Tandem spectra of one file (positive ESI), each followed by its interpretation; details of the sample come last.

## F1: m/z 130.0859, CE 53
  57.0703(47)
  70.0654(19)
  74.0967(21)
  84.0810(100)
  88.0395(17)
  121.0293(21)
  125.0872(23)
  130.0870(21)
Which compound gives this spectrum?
C6H12NO2+; most likely C6H11NO2 as [M+H]+. No structure assigned. Likely class: Carboxylic acids and derivatives. Elutes at 1253 s.
Assigned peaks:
  130.0870 C6H12NO2+ (precursor)
  88.0395 C3H6NO2+ (loss of C3H6)
  84.0810 C5H10N+ (loss of CH2O2)
  74.0967 C4H12N+ (loss of C2O2)
  70.0654 C4H8N+ (loss of C2H4O2)
  57.0703 C4H9+ (loss of C2H3NO2)

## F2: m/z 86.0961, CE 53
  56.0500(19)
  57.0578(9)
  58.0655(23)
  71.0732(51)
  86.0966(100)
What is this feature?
The ion is C5H12N+. Likely class: Organonitrogen compounds. Elutes at 1253 s.
Assigned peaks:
  86.0966 C5H12N+ (precursor)
  58.0655 C3H8N+ (loss of C2H4)
  56.0500 C3H6N+ (loss of C2H6)

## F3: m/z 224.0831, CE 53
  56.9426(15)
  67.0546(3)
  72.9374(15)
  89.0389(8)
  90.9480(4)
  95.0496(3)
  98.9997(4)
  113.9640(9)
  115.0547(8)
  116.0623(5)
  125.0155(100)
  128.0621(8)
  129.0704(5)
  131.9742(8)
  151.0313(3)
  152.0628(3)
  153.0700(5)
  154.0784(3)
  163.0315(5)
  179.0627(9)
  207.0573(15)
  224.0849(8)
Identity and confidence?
The ion is C12H15ClNO+. Likely class: Benzene and substituted derivatives. Elutes at 1256 s.
Assigned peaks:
  224.0849 C12H15ClNO+ (precursor)
  207.0573 C12H12ClO+ (loss of NH3)
  179.0627 C11H12Cl+ (loss of CH3NO)
  163.0315 C10H8Cl+ (loss of C2H7NO)
  129.0704 C10H9+ (loss of C2H6ClNO)
  125.0155 C7H6Cl+ (loss of C5H9NO)
  115.0547 C9H7+ (loss of C3H8ClNO)
  89.0389 C7H5+ (loss of C5H10ClNO)

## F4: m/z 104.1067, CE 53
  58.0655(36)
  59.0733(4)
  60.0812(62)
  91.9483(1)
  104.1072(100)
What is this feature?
The ion is C5H14NO+. Elutes at 1259 s.
Assigned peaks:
  104.1072 C5H14NO+ (precursor)
  60.0812 C3H10N+ (loss of C2H4O)
  58.0655 C3H8N+ (loss of C2H6O)

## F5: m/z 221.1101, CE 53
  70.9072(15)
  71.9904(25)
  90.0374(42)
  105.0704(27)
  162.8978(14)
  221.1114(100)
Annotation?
C12H16N2S, seen as [M+H]+; assigned to Xylazine, Cc1cccc(C)c1NC1=NCCCS1. Likely class: Benzene and substituted derivatives. Elutes at 1259 s.
Possible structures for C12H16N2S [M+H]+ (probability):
  Xylazine, Cc1cccc(C)c1NC1=NCCCS1 (96%)
  none of these (4%)
Assigned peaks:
  221.1114 C12H17N2S+ (precursor)
  105.0704 C8H9+ (loss of C4H8N2S)
  90.0374 C3H8NS+ (loss of C9H9N)
  71.9904 C2H2NS+ (loss of C10H15N)

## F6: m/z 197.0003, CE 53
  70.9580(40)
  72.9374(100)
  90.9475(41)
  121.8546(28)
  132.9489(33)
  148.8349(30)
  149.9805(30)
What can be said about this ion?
No annotation. Elutes at 1262 s.

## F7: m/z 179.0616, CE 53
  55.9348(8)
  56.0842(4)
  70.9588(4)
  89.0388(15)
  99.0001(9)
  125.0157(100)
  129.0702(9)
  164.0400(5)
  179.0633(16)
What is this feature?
The ion is C11H12Cl+. Elutes at 1263 s.
Possible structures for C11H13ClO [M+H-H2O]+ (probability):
  1-(2-chlorophenyl)cyclopentan-1-ol, OC1(c2ccccc2Cl)CCCC1 (3%)
  (2-chlorophenyl)-cyclobutylmethanol, OC(c1ccccc1Cl)C1CCC1 (3%)
  1-[(2-chlorophenyl)methyl]cyclobutan-1-ol, OC1(Cc2ccccc2Cl)CCC1 (3%)
  (4-chlorophenyl)-cyclobutylmethanol, OC(c1ccc(Cl)cc1)C1CCC1 (3%)
  none of these (88%)
Assigned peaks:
  179.0633 C11H12Cl+ (precursor)
  129.0702 C10H9+ (loss of CH3Cl)
  125.0157 C7H6Cl+ (loss of C4H6)
  99.0001 C5H4Cl+ (loss of C6H8)
  89.0388 C7H5+ (loss of C4H7Cl)

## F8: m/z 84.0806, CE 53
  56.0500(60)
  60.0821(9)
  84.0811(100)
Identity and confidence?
The ion is C5H10N+. Elutes at 1265 s.
Assigned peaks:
  84.0811 C5H10N+ (precursor)
  56.0500 C3H6N+ (loss of C2H4)

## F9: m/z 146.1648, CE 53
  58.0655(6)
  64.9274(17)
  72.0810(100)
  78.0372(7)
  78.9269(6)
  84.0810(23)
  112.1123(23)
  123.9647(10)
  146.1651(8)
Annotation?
C7H19N3, seen as [M+H]+. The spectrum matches spermidine, NCCCCNCCCN (MSI level 2). Elutes at 1265 s.
Assigned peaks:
  146.1651 C7H20N3+ (precursor)
  72.0810 C4H10N+ (loss of C3H10N2)
  58.0655 C3H8N+ (loss of C4H12N2)

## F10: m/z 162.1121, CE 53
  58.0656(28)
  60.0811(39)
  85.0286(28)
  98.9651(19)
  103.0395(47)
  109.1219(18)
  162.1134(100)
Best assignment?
The ion is C7H16NO3+. Elutes at 1266 s.
Assigned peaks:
  162.1134 C7H16NO3+ (precursor)
  103.0395 C4H7O3+ (loss of C3H9N)
  85.0286 C4H5O2+ (loss of C3H11NO)
  60.0811 C3H10N+ (loss of C4H6O3)
  58.0656 C3H8N+ (loss of C4H8O3)

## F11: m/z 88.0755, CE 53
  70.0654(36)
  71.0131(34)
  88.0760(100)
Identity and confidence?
C4H10NO+; most likely C4H9NO as [M+H]+. No structure assigned. Elutes at 1269 s.
Possible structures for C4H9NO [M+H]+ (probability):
  2-(1-Aziridinyl)ethanol, OCCN1CC1 (17%)
  pyrrolidin-3-ol, OC1CCNC1 (6%)
  Morpholine, C1COCCN1 (6%)
  3-aminobutan-2-one, CC(=O)C(C)N (4%)
  none of these (67%)
Assigned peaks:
  88.0760 C4H10NO+ (precursor)
  70.0654 C4H8N+ (loss of H2O)

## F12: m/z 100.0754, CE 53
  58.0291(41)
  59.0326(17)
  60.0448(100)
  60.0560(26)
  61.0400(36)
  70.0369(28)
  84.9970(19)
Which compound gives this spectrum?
The ion is C5H10NO+. Elutes at 1269 s.
Assigned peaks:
  60.0448 C2H6NO+ (loss of C3H4)
  58.0291 C2H4NO+ (loss of C3H6)

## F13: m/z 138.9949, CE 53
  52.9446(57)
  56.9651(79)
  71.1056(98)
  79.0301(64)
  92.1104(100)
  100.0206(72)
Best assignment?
Unassigned. Elutes at 1272 s.

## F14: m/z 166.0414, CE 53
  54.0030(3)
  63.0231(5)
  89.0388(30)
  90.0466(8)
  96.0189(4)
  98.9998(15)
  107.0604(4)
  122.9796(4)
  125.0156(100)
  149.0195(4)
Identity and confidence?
The ion is C9H9ClN+. Likely class: Benzene and substituted derivatives. Elutes at 1272 s.
Assigned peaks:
  125.0156 C7H6Cl+ (loss of C2H3N)
  98.9998 C5H4Cl+ (loss of C4H5N)
  89.0388 C7H5+ (loss of C2H4ClN)
  63.0231 C5H3+ (loss of C4H6ClN)

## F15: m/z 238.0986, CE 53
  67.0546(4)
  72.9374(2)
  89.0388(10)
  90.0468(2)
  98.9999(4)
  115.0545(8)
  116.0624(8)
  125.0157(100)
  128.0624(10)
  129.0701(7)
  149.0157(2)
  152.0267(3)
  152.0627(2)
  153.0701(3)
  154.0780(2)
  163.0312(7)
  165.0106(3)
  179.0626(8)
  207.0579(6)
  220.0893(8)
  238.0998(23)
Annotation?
[M+H]+, C13H16ClNO, CNC1(c2ccccc2Cl)CCCCC1=O, Ketamine [level 2]. Belongs to Benzene and substituted derivatives. Elutes at 1275 s.
Assigned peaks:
  238.0998 C13H17ClNO+ (precursor)
  165.0106 C9H6ClO+ (loss of C4H11N)
  163.0312 C10H8Cl+ (loss of C3H9NO)
  152.0267 C8H7ClN+ (loss of C5H10O)
  149.0157 C9H6Cl+ (loss of C4H11NO)
  129.0701 C10H9+ (loss of C3H8ClNO)
  128.0624 C10H8+•
  125.0157 C7H6Cl+ chlorobenzyl
  115.0545 C9H7+ (loss of C4H10ClNO)
  98.9999 C5H4Cl+ (loss of C8H13NO)
  89.0388 C7H5+ (loss of C6H12ClNO)
  67.0546 C5H7+ (loss of C8H10ClNO)

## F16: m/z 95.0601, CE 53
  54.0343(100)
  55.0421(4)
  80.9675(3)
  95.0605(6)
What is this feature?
The ion is C5H7N2+. Elutes at 1275 s.
Assigned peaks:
  95.0605 C5H7N2+ (precursor)
  54.0343 C3H4N+ (loss of C2H3N)

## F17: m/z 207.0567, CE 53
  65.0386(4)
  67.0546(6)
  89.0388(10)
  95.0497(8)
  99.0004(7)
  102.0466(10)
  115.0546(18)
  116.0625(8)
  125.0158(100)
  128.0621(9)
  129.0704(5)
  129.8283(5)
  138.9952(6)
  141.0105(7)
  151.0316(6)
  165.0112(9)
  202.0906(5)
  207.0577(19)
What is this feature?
The ion is C12H12ClO+. Elutes at 1276 s.
Assigned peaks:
  207.0577 C12H12ClO+ (precursor)
  165.0112 C9H6ClO+ (loss of C3H6)
  151.0316 C9H8Cl+ (loss of C3H4O)
  141.0105 C7H6ClO+ (loss of C5H6)
  138.9952 C7H4ClO+ (loss of C5H8)
  129.0704 C10H9+ (loss of C2H3ClO)
  125.0158 C7H6Cl+ (loss of C5H6O)
  115.0546 C9H7+ (loss of C3H5ClO)
  99.0004 C5H4Cl+ (loss of C7H8O)
  95.0497 C6H7O+ (loss of C6H5Cl)
  89.0388 C7H5+ (loss of C5H7ClO)
  67.0546 C5H7+ (loss of C7H5ClO)

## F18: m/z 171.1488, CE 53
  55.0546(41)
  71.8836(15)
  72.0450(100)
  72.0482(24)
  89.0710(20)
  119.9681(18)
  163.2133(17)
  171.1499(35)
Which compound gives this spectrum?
C9H19N2O+; most likely C9H18N2O as [M+H]+. No structure assigned. Elutes at 1276 s.
Possible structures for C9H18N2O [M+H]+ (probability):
  3-Cyclohexyl-1,1-dimethylurea, CN(C)C(=O)NC1CCCCC1 (50%)
  none of these (50%)
Assigned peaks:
  171.1499 C9H19N2O+ (precursor)
  89.0710 C3H9N2O+ (loss of C6H10)
  72.0450 C3H6NO+ (loss of C6H13N)
  55.0546 C4H7+ (loss of C5H12N2O)

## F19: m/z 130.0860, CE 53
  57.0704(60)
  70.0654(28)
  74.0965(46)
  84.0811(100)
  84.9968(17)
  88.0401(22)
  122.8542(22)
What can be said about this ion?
C6H12NO2+; most likely C6H11NO2 as [M+H]+. No structure assigned. Elutes at 1276 s.
Possible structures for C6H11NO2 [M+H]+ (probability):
  2-iminohexanoic acid, CCCCC(=N)C(=O)O (4%)
  2-imino-3-methylpentanoic acid, CCC(C)C(=N)C(=O)O (4%)
  Pipecolic acid, O=C(O)C1CCCCN1 (3%)
  none of these (89%)
Assigned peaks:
  88.0401 C3H6NO2+ (loss of C3H6)
  84.0811 C5H10N+ (loss of CH2O2)
  74.0965 C4H12N+ (loss of C2O2)
  70.0654 C4H8N+ (loss of C2H4O2)
  57.0704 C4H9+ (loss of C2H3NO2)

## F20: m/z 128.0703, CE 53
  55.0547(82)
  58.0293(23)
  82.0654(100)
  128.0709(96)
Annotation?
The ion is C6H10NO2+. Elutes at 1276 s.
Possible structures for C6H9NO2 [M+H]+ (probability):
  2,3,4,5-tetrahydropyridine-2-carboxylic acid, O=C(O)C1CCCC=N1 (12%)
  4-Methylene-proline, C=C1CNC(C(=O)O)C1 (5%)
  3-azabicyclo[3.1.0]hexane-2-carboxylic acid, O=C(O)C1NCC2CC21 (4%)
  none of these (79%)
Assigned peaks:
  128.0709 C6H10NO2+ (precursor)
  82.0654 C5H8N+ (loss of CH2O2)
  58.0293 C2H4NO+ (loss of C4H6O)
  55.0547 C4H7+ (loss of C2H3NO2)

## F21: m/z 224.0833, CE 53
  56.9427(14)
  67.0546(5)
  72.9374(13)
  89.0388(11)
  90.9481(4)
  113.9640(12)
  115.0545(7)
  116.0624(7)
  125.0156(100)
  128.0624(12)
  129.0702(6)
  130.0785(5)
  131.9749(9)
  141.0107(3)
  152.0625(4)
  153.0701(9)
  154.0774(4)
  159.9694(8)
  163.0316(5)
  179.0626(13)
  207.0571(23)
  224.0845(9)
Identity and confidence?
The ion is C12H15ClNO+. Likely class: Benzene and substituted derivatives. Elutes at 1279 s.
Assigned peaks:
  224.0845 C12H15ClNO+ (precursor)
  207.0571 C12H12ClO+ (loss of NH3)
  179.0626 C11H12Cl+ (loss of CH3NO)
  163.0316 C10H8Cl+ (loss of C2H7NO)
  129.0702 C10H9+ (loss of C2H6ClNO)
  128.0624 C10H8+•
  125.0156 C7H6Cl+ (loss of C5H9NO)
  115.0545 C9H7+ (loss of C3H8ClNO)
  89.0388 C7H5+ (loss of C5H10ClNO)
  67.0546 C5H7+ (loss of C7H8ClNO)

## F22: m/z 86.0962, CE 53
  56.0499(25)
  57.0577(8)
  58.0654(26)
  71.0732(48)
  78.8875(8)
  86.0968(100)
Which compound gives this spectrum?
The ion is C5H12N+. Likely class: Organonitrogen compounds. Elutes at 1282 s.
Assigned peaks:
  86.0968 C5H12N+ (precursor)
  58.0654 C3H8N+ (loss of C2H4)
  56.0499 C3H6N+ (loss of C2H6)

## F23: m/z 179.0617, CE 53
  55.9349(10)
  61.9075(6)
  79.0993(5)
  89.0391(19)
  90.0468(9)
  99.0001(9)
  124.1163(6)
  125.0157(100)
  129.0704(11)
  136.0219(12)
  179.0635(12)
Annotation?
The ion is C11H12Cl+. Likely class: Benzene and substituted derivatives. Elutes at 1286 s.
Assigned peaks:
  179.0635 C11H12Cl+ (precursor)
  129.0704 C10H9+ (loss of CH3Cl)
  125.0157 C7H6Cl+ (loss of C4H6)
  99.0001 C5H4Cl+ (loss of C6H8)
  89.0391 C7H5+ (loss of C4H7Cl)

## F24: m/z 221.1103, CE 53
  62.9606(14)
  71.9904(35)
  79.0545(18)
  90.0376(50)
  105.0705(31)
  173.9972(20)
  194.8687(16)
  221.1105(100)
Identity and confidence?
C12H16N2S, seen as [M+H]+; assigned to Xylazine, Cc1cccc(C)c1NC1=NCCCS1. Elutes at 1289 s.
Possible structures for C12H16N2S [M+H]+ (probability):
  Xylazine, Cc1cccc(C)c1NC1=NCCCS1 (90%)
  none of these (10%)
Assigned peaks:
  221.1105 C12H17N2S+ (precursor)
  105.0705 C8H9+ (loss of C4H8N2S)
  90.0376 C3H8NS+ (loss of C9H9N)
  79.0545 C6H7+ (loss of C6H10N2S)
  71.9904 C2H2NS+ (loss of C10H15N)

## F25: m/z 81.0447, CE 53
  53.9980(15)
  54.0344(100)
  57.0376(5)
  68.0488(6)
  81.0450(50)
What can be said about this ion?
The ion is C4H5N2+. Elutes at 1291 s.
Possible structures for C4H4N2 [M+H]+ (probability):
  Pyrimidine, c1cncnc1 (36%)
  Pyrazine, c1cnccn1 (15%)
  Pyridazine, c1ccnnc1 (5%)
  none of these (44%)
Assigned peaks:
  81.0450 C4H5N2+ (precursor)
  54.0344 C3H4N+ (loss of HCN)

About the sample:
Organism or sample type: Rattus norvegicus
Mass spectrometer: Thermo Q Exactive Orbitrap
Material: serum
Time: 3 weeks treatment
Dose: 15 mg/kg/day
Health: control (group housed)
Treatment: fluoxetine
Sample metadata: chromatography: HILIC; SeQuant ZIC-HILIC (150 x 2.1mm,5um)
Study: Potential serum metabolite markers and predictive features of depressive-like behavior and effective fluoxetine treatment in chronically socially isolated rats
